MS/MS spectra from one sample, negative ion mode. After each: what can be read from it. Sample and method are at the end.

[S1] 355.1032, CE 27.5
peakList = [(59.014,11,"C2H3O2-"),(71.014,4,"C3H3O2-"),(89.024,4),(101.024,2),(113.024,2),(119.035,2),(132.022,14),(134.037,9),(160.017,67),(161.020,3),(175.040,100,"C10H7O3-"),(176.043,5),(191.071,3),(193.050,16,"C10H9O4-"),(194.054,1),(217.050,5,"C12H9O4-"),(235.061,4),(295.082,3),(355.103,6,"precursor")]
Result: C16H19O9-; most likely C16H20O9 as [M-H]-. No structure assigned. Class: Cinnamic acids and derivatives.
Possible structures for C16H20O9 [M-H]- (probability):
COc1cc(C=CC(=O)OC2C(O)OC(CO)C(O)C2O)ccc1O, p=0.47
HY-N2723, COc1cc(C=CC(=O)OCC2OC(O)C(O)C(O)C2O)ccc1O, p=0.04
Feruloyl Hexoside, COc1cc(C=CC(=O)OC2OC(CO)C(O)C(O)C2O)ccc1O, p=0.04
other, p=0.45

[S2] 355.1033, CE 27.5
peakList = [(59.014,10,"C2H3O2-"),(71.014,5,"C3H3O2-"),(85.029,1),(89.024,3),(101.024,2),(113.024,1),(132.022,14),(134.037,10),(149.061,2),(160.017,67),(161.020,3),(175.040,100,"C10H7O3-"),(176.043,6),(191.071,2),(192.007,2),(193.014,6,"C9H5O5-"),(193.051,17,"C10H9O4-"),(194.054,1),(202.027,1),(217.050,5,"C12H9O4-"),(235.061,3),(295.082,2),(355.103,6,"precursor")]
Result: C16H19O9-; most likely C16H20O9 as [M-H]-. No structure assigned. Class: Cinnamic acids and derivatives.
Possible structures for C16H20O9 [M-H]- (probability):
COc1cc(C=CC(=O)OC2C(O)OC(CO)C(O)C2O)ccc1O, p=0.47
HY-N2723, COc1cc(C=CC(=O)OCC2OC(O)C(O)C(O)C2O)ccc1O, p=0.04
Feruloyl Hexoside, COc1cc(C=CC(=O)OC2OC(CO)C(O)C(O)C2O)ccc1O, p=0.04
other, p=0.45

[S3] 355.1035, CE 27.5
peakList = [(59.014,1),(114.056,2),(120.907,1),(134.038,100,"C8H6O2-•"),(135.041,4),(137.025,3),(149.061,30,"C9H9O2-"),(178.027,18,"C9H6O4-•"),(193.051,93,"C10H9O4-"),(194.053,5),(319.081,1)]
Result: [M-H]- of C16H20O9: Feruloyl Hexoside, COc1cc(C=CC(=O)OC2OC(CO)C(O)C(O)C2O)ccc1O, or an isomer much like it.
Possible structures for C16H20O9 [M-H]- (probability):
Feruloyl Hexoside, COc1cc(C=CC(=O)OC2OC(CO)C(O)C(O)C2O)ccc1O, p=0.41
other, p=0.59

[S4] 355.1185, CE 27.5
peakList = [(61.988,22),(147.045,11,"C9H7O2-"),(175.040,100,"C10H7O3-"),(176.048,69,"C10H8O3-•"),(189.055,16,"C11H9O3-"),(190.064,26,"C11H10O3-•"),(204.041,22),(217.050,14,"C12H9O4-"),(219.067,31,"C12H11O4-"),(222.053,33,"C11H10O5-•"),(279.066,22,"C17H11O4-"),(295.061,22,"C17H11O5-"),(307.061,15,"C18H11O5-"),(322.083,18),(325.111,17),(337.107,22),(355.120,100,"precursor")]
Result: Composition C20H19O6-; not identified further.

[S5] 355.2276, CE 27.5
peakList = [(70.895,1),(122.037,9),(135.045,23,"C8H7O2-"),(147.081,3),(149.061,1),(149.097,7,"C10H13O-"),(161.097,11,"C11H13O-"),(163.077,4),(163.113,49,"C11H15O-"),(164.084,15,"C10H12O2-•"),(164.116,3),(165.091,2),(177.092,70,"C11H13O2-"),(178.100,20,"C11H14O2-•"),(179.108,100,"C11H15O2-"),(180.111,7),(187.113,2),(191.108,12,"C12H15O2-"),(193.087,2),(265.123,1),(279.139,1),(280.147,4),(298.157,51,"C19H22O3-•"),(299.160,5),(307.171,2),(309.222,2),(321.185,1),(322.195,1),(337.217,51,"C23H29O2-"),(338.221,7),(340.204,84,"C22H28O3-•"),(341.207,12),(355.228,100,"precursor")]
Result: C23H31O3-; most likely C23H32O3 as [M-H]-. No structure assigned.

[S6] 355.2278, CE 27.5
peakList = [(63.002,2),(163.113,90,"C11H15O-"),(164.116,5),(179.108,83,"C11H15O2-"),(180.111,5),(200.009,2),(311.259,42),(312.263,3),(313.781,2),(337.217,6,"C23H29O2-"),(355.228,100,"precursor")]
Result: C23H31O3-; most likely C23H32O3 as [M-H]-. No structure assigned. Class: Benzene and substituted derivatives.
Possible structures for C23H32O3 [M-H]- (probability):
Cc1cc(Cc2cc(C)cc(C(C)(C)CO)c2O)c(O)c(C(C)(C)C)c1 (in silico), p=0.07
Cc1cc(Cc2cc(CO)cc(C(C)(C)C)c2O)c(O)c(C(C)(C)C)c1 (in silico), p=0.06
other, p=0.87

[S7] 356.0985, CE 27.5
peakList = [(59.014,2),(71.014,1),(83.050,4,"C5H7O-"),(85.029,1),(106.066,100,"C7H8N-"),(107.069,4),(113.024,2),(118.066,3),(120.082,1),(129.103,2),(130.087,18,"C6H12NO2-"),(145.051,1),(150.056,86,"C8H8NO2-"),(151.060,3),(157.087,1),(164.072,14,"C9H10NO2-"),(165.075,1),(192.066,10,"C10H10NO3-"),(194.046,13,"C9H8NO4-"),(199.181,3),(225.161,2),(236.056,2),(296.077,2),(312.265,2),(356.099,8,"precursor")]
Result: C15H18NO9-; most likely C15H19NO9 as [M-H]-. No structure assigned. Class: Pyridines and derivatives.

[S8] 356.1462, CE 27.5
peakList = [(59.014,3),(71.014,30,"C3H3O2-"),(82.030,7,"C4H4NO-"),(82.066,2),(88.040,32,"C3H6NO2-"),(109.041,3),(112.041,2),(115.004,46,"C4H3O4-"),(127.052,11,"C5H7N2O2-"),(129.104,3),(132.030,31,"C4H6NO4-"),(147.133,2),(155.083,2),(165.054,7),(166.087,4),(179.119,6,"C10H15N2O-"),(180.103,8,"C10H14NO2-"),(195.114,5,"C10H15N2O2-"),(197.129,11,"C10H17N2O2-"),(222.125,100,"C11H16N3O2-"),(223.108,12,"C11H15N2O3-"),(223.129,5),(240.135,69,"C11H18N3O3-"),(241.119,62,"C11H17N2O4-"),(242.123,4),(312.155,9),(315.227,2),(351.341,2),(356.146,87,"precursor")]
Result: C15H22N3O7-; most likely C15H23N3O7 as [M-H]-. No structure assigned.

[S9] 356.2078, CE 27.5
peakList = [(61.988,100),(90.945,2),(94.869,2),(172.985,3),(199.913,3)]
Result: Composition C18H30NO6-; not identified further.

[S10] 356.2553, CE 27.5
peakList = [(59.014,3),(80.051,2),(82.066,5,"C5H8N-"),(83.050,5,"C5H7O-"),(84.082,1),(97.066,1),(112.077,1),(129.103,16,"C6H13N2O-"),(130.087,100,"C6H12NO2-"),(131.091,3),(139.077,1),(139.088,4),(145.051,1),(150.056,4,"C8H8NO2-"),(157.087,1),(182.155,3),(194.045,3),(195.150,3),(197.166,6,"C11H21N2O-"),(199.182,25,"C11H23N2O-"),(200.184,1),(225.161,18,"C12H21N2O2-"),(226.164,1),(243.172,2),(312.266,12,"C17H34N3O2-"),(313.267,1),(356.255,91,"precursor")]
Result: C18H34N3O4-; most likely C18H35N3O4 as [M-H]-. No structure assigned.

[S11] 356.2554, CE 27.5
peakList = [(59.014,3),(71.014,1),(81.035,1),(82.066,6,"C5H8N-"),(83.050,4,"C5H7O-"),(112.077,3),(129.103,14,"C6H13N2O-"),(130.087,92,"C6H12NO2-"),(131.072,1),(131.091,3),(139.088,3),(144.869,1),(150.056,1),(151.076,2),(157.087,3),(182.155,3),(195.066,5,"C10H11O4-"),(195.150,4,"C11H19N2O-"),(197.166,6,"C11H21N2O-"),(199.098,2),(199.181,22,"C11H23N2O-"),(199.845,1),(200.184,2),(225.160,17,"C12H21N2O2-"),(225.180,2),(242.187,2),(243.172,3),(312.266,12,"C17H34N3O2-"),(313.112,1),(313.272,2),(318.164,1),(356.255,100,"precursor")]
Result: C18H34N3O4-; most likely C18H35N3O4 as [M-H]-. No structure assigned.

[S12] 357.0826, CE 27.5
peakList = [(59.014,9,"C2H3O2-"),(71.014,3),(77.040,1),(89.024,2),(93.035,2),(105.035,2),(121.029,1),(127.051,2),(133.029,1),(136.040,2),(145.062,1),(149.024,19,"C8H5O3-"),(151.040,4,"C8H7O3-"),(177.019,100,"C9H5O4-"),(178.023,5),(195.030,7,"C9H7O5-"),(219.029,1),(297.061,1),(357.082,22,"precursor")]
Result: C15H17O10-; most likely C15H18O10 as [M-H]-. No structure assigned.

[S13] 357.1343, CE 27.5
peakList = [(70.965,11),(79.014,5),(108.022,16,"C6H4O2-•"),(123.045,32,"C7H7O2-"),(148.053,11,"C9H8O2-•"),(156.982,6),(159.045,13,"C10H7O2-"),(160.053,29,"C10H8O2-•"),(175.076,8,"C11H11O2-"),(176.047,7),(177.056,84,"C10H9O3-"),(178.063,25),(188.047,13,"C11H8O3-•"),(191.071,28,"C11H11O3-"),(192.078,15),(192.958,17),(203.071,100,"C12H11O3-"),(206.059,10,"C11H10O4-•"),(221.082,86,"C12H13O4-"),(224.070,13,"C11H12O5-•"),(309.076,19),(313.108,9,"C18H17O5-"),(316.718,7),(324.100,9),(327.123,30),(339.124,62,"C20H19O5-"),(357.134,43,"precursor")]
Result: C20H21O6-; most likely C20H22O6 as [M-H]-. No structure assigned.

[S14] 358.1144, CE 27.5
peakList = [(59.014,4),(70.042,1),(71.014,2),(85.030,1),(108.082,100,"C7H10N-"),(109.085,4),(113.024,2),(120.082,3),(130.088,2),(132.082,2),(148.077,1),(152.072,80,"C8H10NO2-"),(153.075,4),(161.024,1),(166.087,17,"C9H12NO2-"),(194.082,9,"C10H12NO3-"),(196.061,65,"C9H10NO4-"),(197.065,4),(211.135,2),(238.072,10,"C11H12NO5-"),(241.144,3),(242.187,1),(251.129,1),(298.094,7,"C13H16NO7-"),(328.189,2),(358.114,12,"precursor")]
Result: C15H20NO9-; most likely C15H21NO9 as [M-H]-. No structure assigned.

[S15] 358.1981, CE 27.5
peakList = [(59.014,13,"C2H3O2-"),(73.041,5,"C2H5N2O-"),(74.025,8,"C2H4NO2-"),(84.045,14,"C4H6NO-"),(87.056,6,"C3H7N2O-"),(88.040,12,"C3H6NO2-"),(102.056,52,"C4H8NO2-"),(108.022,9),(109.029,20,"C6H5O2-"),(115.088,10,"C5H11N2O-"),(116.072,9,"C5H10NO2-"),(123.009,8),(128.035,91,"C5H6NO3-"),(130.087,23,"C6H12NO2-"),(135.045,15,"C8H7O2-"),(138.032,10,"C7H6O3-•"),(143.119,6,"C7H15N2O-"),(146.046,23,"C5H8NO4-"),(161.060,9),(171.150,10,"C9H19N2O-"),(182.022,8),(183.151,6,"C10H19N2O-"),(185.165,10,"C10H21N2O-"),(197.046,19,"C9H9O5-"),(211.145,24,"C11H19N2O2-"),(217.003,7),(223.109,11,"C11H15N2O3-"),(228.172,9,"C11H22N3O2-"),(229.155,45,"C11H21N2O3-"),(242.058,22),(243.066,5),(271.097,38),(314.209,12,"C15H28N3O4-"),(315.168,12,"C15H25NO6-•"),(329.182,7),(358.198,100,"precursor")]
Result: C16H28N3O6-; most likely C16H29N3O6 as [M-H]-. No structure assigned.

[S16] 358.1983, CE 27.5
peakList = [(59.014,39,"C2H3O2-"),(61.988,5),(69.100,36),(74.024,5,"C2H4NO2-"),(96.009,10,"C4H2NO2-"),(98.025,12,"C4H4NO2-"),(113.036,8,"C4H5N2O2-"),(130.087,85,"C6H12NO2-"),(138.093,16,"C8H12NO-"),(140.072,11,"C7H10NO2-"),(158.089,6),(166.087,36,"C9H12NO2-"),(174.993,9),(201.025,9),(217.003,44),(225.162,8,"C12H21N2O2-"),(235.182,9,"C14H23N2O-"),(243.171,16,"C12H23N2O3-"),(261.160,9),(279.171,7,"C15H23N2O3-"),(300.045,6),(323.126,9),(323.161,100,"C16H23N2O5-"),(324.165,11),(340.187,46,"C16H26N3O5-"),(340.776,6),(358.200,24,"precursor")]
Result: C16H28N3O6-; most likely C16H29N3O6 as [M-H]-. No structure assigned. Class: Polypeptides.
Possible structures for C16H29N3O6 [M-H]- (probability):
Asp-Ile-Leu, CCC(C)C(NC(=O)C(N)CC(=O)O)C(=O)NC(CC(C)C)C(=O)O, p=0.08
Asp-Ile-Ile, CCC(C)C(NC(=O)C(NC(=O)C(N)CC(=O)O)C(C)CC)C(=O)O, p=0.06
Asp-Leu-Ile, CCC(C)C(NC(=O)C(CC(C)C)NC(=O)C(N)CC(=O)O)C(=O)O, p=0.06
other, p=0.80

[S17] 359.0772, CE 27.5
peakList = [(59.014,2),(71.014,7,"C3H3O2-"),(88.040,1),(93.034,1),(108.022,23,"C6H4O2-•"),(109.030,51,"C6H5O2-"),(110.033,1),(115.004,8,"C4H3O4-"),(121.030,6,"C7H5O2-"),(122.038,4),(123.045,6,"C7H7O2-"),(133.029,5,"C8H5O2-"),(134.037,1),(135.045,9,"C8H7O2-"),(146.038,1),(147.045,3),(148.053,5),(149.061,9,"C9H9O2-"),(161.061,20,"C10H9O2-"),(162.069,6),(163.076,4,"C10H11O2-"),(172.053,1),(177.056,1),(179.035,2),(185.060,2),(213.056,5,"C13H9O3-"),(226.064,2),(241.051,8,"C14H9O4-"),(242.058,60,"C14H10O4-•"),(242.187,1),(243.065,20),(253.086,1),(269.082,2),(271.098,100,"C16H15O4-"),(272.101,9),(359.077,12,"precursor")]
Result: C18H15O8-; most likely C18H16O8 as [M-H]-. No structure assigned. Class: Stilbenes.
Possible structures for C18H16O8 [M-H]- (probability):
O=C(O)C1C(C(=O)O)C(c2ccc(O)c(O)c2)C1c1ccc(O)c(O)c1 (in silico), p=0.16
O=C(O)C1C(c2ccc(O)c(O)c2)C(C(=O)O)C1c1ccc(O)c(O)c1, p=0.09
other, p=0.75

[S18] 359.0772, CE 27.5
peakList = [(59.014,3),(71.014,4,"C3H3O2-"),(93.034,1),(108.022,14,"C6H4O2-•"),(109.030,36,"C6H5O2-"),(110.033,1),(115.004,5,"C4H3O4-"),(121.030,4),(122.038,2),(123.045,4),(129.103,1),(133.030,4),(133.110,1),(134.037,1),(135.045,8,"C8H7O2-"),(147.045,2),(148.053,4),(149.061,7,"C9H9O2-"),(161.061,13,"C10H9O2-"),(162.069,5),(163.076,2),(177.056,1),(179.034,2),(213.055,4),(241.050,6),(242.033,1),(242.058,44,"C14H10O4-•"),(243.065,12),(271.098,100,"C16H15O4-"),(271.745,1),(272.100,9),(315.088,1),(359.077,11,"precursor")]
Result: C18H15O8-; most likely C18H16O8 as [M-H]-. No structure assigned. Class: Stilbenes.
Possible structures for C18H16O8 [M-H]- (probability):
O=C(O)C1C(C(=O)O)C(c2ccc(O)c(O)c2)C1c1ccc(O)c(O)c1 (in silico), p=0.16
O=C(O)C1C(c2ccc(O)c(O)c2)C(C(=O)O)C1c1ccc(O)c(O)c1, p=0.09
other, p=0.75

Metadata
Species named by the depositors: Pinellia ternata
Acquired on: Q Exactive
Title: Reference metabolome of Pinellia ternata, several tissues, redundant spectra removed
